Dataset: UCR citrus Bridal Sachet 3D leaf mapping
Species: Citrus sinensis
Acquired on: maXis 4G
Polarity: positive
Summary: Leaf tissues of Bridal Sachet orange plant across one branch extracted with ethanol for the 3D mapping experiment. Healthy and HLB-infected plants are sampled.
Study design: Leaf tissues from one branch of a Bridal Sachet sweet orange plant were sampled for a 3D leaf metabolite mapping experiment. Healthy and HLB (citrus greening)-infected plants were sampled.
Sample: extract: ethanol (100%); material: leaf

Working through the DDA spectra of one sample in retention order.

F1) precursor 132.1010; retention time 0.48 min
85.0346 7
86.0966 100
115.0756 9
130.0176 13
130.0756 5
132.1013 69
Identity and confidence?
Likely formula C6H13NO2 ([M+H]+, ion C6H14NO2+). Likely class: Carboxylic acids and derivatives.
Structure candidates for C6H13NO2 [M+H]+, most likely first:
Isoleucine, CCC(C)C(N)C(=O)O: 0.30
Leucine, CC(C)CC(N)C(=O)O: 0.04
not listed: 0.66
Fragment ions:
132.1013 precursor
115.0756 C6H11O2+ loss of NH3
86.0966 C5H12N+ loss of CH2O2

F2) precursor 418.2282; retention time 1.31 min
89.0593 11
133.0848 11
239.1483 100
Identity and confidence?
Likely formula C16H32O11 ([M+NH4]+, ion C16H36NO11+). Likely class: Organooxygen compounds.
Structure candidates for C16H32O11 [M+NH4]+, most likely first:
OCCOCCOCCOCCOCCOC1OC(CO)C(O)C(O)C1O (in silico): 0.20
not listed: 0.80
Fragment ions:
239.1483 C10H23O6+
133.0848 C6H13O3+
89.0593 C4H9O2+

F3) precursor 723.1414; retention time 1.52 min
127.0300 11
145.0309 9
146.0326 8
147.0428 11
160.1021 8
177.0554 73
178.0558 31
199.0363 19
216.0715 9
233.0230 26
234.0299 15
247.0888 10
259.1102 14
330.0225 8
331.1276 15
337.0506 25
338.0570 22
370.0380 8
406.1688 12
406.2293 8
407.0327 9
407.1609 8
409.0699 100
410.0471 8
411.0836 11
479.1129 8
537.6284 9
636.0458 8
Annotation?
Unknown.

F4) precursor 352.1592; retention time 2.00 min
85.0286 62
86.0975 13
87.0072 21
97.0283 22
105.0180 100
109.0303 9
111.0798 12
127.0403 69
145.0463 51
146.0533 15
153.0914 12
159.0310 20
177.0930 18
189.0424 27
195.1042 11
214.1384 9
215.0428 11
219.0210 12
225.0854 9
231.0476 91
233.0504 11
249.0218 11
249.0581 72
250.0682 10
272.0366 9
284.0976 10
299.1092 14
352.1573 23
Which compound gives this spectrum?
Ion formula C14H26NO9+; adduct and structure open.
Fragment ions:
352.1573 precursor
299.1092 C14H19O7+ loss of 2 H2O + NH3
284.0976 C9H18NO9+ loss of C5H8
250.0682 C12H12NO5+
249.0581 C9H13O8+
153.0914 C9H13O2+
111.0798 C7H11O+
105.0180 C3H5O4+
97.0283 C5H5O2+
87.0072 C3H3O3+
85.0286 C4H5O2+

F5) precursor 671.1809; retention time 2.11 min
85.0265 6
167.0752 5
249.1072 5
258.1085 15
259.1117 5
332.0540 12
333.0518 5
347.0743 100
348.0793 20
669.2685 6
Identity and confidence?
Likely formula C29H34O18 ([M+H]+, ion C29H35O18+).
Fragment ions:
347.0743 C17H15O8+
85.0265 C4H5O2+

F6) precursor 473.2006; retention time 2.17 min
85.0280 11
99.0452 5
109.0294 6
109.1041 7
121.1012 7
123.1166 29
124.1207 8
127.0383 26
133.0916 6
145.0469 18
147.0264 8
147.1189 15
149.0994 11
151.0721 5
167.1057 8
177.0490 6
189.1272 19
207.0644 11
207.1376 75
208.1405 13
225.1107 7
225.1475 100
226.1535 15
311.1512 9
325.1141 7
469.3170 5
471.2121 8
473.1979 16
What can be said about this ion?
Likely formula C22H32O11 ([M+H]+, ion C22H33O11+).
Fragment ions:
473.1979 precursor
325.1141 C12H21O10+
225.1475 C13H21O3+
225.1107 C12H17O4+
207.1376 C13H19O2+
207.0644 C11H11O4+
189.1272 C13H17O+
167.1057 C10H15O2+
127.0383 C6H7O3+
123.1166 C9H15+
121.1012 C9H13+
109.0294 C6H5O2+
99.0452 C5H7O2+
85.0280 C4H5O2+

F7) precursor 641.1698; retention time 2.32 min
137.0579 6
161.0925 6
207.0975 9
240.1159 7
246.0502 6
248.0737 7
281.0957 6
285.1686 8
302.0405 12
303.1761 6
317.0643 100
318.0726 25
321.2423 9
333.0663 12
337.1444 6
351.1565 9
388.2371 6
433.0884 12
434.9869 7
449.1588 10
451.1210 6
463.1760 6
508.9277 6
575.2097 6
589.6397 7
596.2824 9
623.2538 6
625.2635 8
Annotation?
Ion formula C28H33O17+; adduct and structure open. Likely class: Flavonoids.
Fragment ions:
451.1210 C21H23O11+
449.1588 C26H25O7+
351.1565 C22H23O4+
337.1444 C21H21O4+
317.0643 C16H13O7+
285.1686 C15H25O5+
281.0957 C21H13O+
137.0579 C8H9O2+

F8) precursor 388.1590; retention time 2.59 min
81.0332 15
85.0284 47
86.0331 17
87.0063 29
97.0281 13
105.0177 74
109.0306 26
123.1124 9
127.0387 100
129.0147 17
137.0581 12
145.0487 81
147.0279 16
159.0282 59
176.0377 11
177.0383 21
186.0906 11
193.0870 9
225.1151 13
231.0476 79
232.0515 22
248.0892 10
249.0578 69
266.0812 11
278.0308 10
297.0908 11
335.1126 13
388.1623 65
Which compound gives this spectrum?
Likely formula C17H22O9 ([M+NH4]+, ion C17H26NO9+).
Structure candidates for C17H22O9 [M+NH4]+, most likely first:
O=C(O)CC(=O)OCC1OC(OCCc2ccccc2)C(O)C(O)C1O (in silico): 0.13
not listed: 0.87
Fragment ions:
388.1623 precursor
335.1126 C17H19O7+ loss of 2 H2O + NH3
249.0578 C9H13O8+
231.0476 C9H11O7+
193.0870 C11H13O3+
186.0906 C12H12NO+
177.0383 C6H9O6+
159.0282 C6H7O5+
147.0279 C5H7O5+
145.0487 C6H9O4+
137.0581 C8H9O2+
127.0387 C6H7O3+
105.0177 C3H5O4+
97.0281 C5H5O2+
87.0063 C3H3O3+
85.0284 C4H5O2+
81.0332 C5H5O+

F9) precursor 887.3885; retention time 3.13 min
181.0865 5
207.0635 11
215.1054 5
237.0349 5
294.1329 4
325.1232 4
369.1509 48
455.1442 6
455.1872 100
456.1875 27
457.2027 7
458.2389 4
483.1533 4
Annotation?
Likely formula C20H32O10 ([2M+Na]+, ion C40H64NaO20+). This ion alone may not settle the call.
Fragment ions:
181.0865 C10H13O3+

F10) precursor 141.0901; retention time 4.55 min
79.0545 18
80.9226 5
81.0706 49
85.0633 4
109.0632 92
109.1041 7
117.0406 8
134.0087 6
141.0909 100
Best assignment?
Ion formula C8H13O2+; adduct and structure open.
Fragment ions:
141.0909 precursor
109.0632 C7H9O+ loss of CH4O
85.0633 C5H9O+ loss of C3H4O
81.0706 C6H9+ loss of C2H4O2
79.0545 C6H7+ loss of C2H6O2

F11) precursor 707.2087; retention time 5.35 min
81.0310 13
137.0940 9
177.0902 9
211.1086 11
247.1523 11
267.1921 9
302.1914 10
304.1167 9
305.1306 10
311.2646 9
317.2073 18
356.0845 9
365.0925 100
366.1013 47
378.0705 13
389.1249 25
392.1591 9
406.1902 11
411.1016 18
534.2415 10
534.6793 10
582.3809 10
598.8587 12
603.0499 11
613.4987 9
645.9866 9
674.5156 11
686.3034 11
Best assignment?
[2M+Na]+ of C19H18O6: Scutellarein tetramethyl ether, COc1ccc(-c2cc(=O)c3c(OC)c(OC)c(OC)cc3o2)cc1, or an isomer much like it. Likely class: Flavonoids. This ion alone may not settle the call.
Fragment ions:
247.1523 C12H23O5+
211.1086 C13H16NaO+
177.0902 C11H13O2+
137.0940 C7H14NaO+
81.0310 C3H6NaO+

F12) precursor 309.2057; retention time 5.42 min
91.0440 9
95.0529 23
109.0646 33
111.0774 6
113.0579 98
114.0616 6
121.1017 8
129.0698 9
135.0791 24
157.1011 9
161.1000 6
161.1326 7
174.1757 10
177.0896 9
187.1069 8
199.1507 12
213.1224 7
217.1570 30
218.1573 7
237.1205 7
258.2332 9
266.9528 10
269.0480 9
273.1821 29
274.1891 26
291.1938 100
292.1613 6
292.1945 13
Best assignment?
Ion formula probably C18H29O4+.
Fragment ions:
291.1938 C18H27O3+ loss of H2O
273.1821 C18H25O2+ loss of 2 H2O
217.1570 C15H21O+ loss of C3H8O3
177.0896 C11H13O2+
161.1326 C12H17+
157.1011 C12H13+
135.0791 C9H11O+
129.0698 C10H9+
121.1017 C9H13+
113.0579 C6H9O2+
109.0646 C7H9O+

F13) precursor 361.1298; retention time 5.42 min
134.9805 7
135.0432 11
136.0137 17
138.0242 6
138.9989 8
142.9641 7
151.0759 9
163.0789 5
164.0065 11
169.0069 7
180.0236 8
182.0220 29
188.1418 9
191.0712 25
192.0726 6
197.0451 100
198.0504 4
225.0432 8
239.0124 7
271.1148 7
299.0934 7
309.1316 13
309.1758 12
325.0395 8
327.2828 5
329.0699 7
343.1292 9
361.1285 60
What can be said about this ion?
Likely formula C19H20O7 ([M+H]+, ion C19H21O7+).
Structure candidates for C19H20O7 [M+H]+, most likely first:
COc1ccc(C2CC(=O)c3c(cc(OC)c(OC)c3O)O2)cc1OC: 0.15
COc1ccc(C2CC(=O)c3c(cc(OC)c(O)c3OC)O2)cc1OC: 0.04
not listed: 0.81
Fragment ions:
361.1285 precursor
197.0451 C9H9O5+
191.0712 C11H11O3+
151.0759 C9H11O2+
135.0432 C8H7O2+

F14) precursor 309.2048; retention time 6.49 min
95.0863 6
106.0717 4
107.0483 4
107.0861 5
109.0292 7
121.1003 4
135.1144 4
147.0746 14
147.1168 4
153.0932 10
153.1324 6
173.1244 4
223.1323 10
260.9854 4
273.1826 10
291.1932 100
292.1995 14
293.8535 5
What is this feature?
Ion formula probably C18H29O4+.
Fragment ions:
291.1932 C18H27O3+ loss of H2O
273.1826 C18H25O2+ loss of 2 H2O
223.1323 C13H19O3+ loss of C5H10O
147.1168 C11H15+
121.1003 C9H13+
109.0292 C6H5O2+
107.0861 C8H11+
107.0483 C7H7O+
95.0863 C7H11+
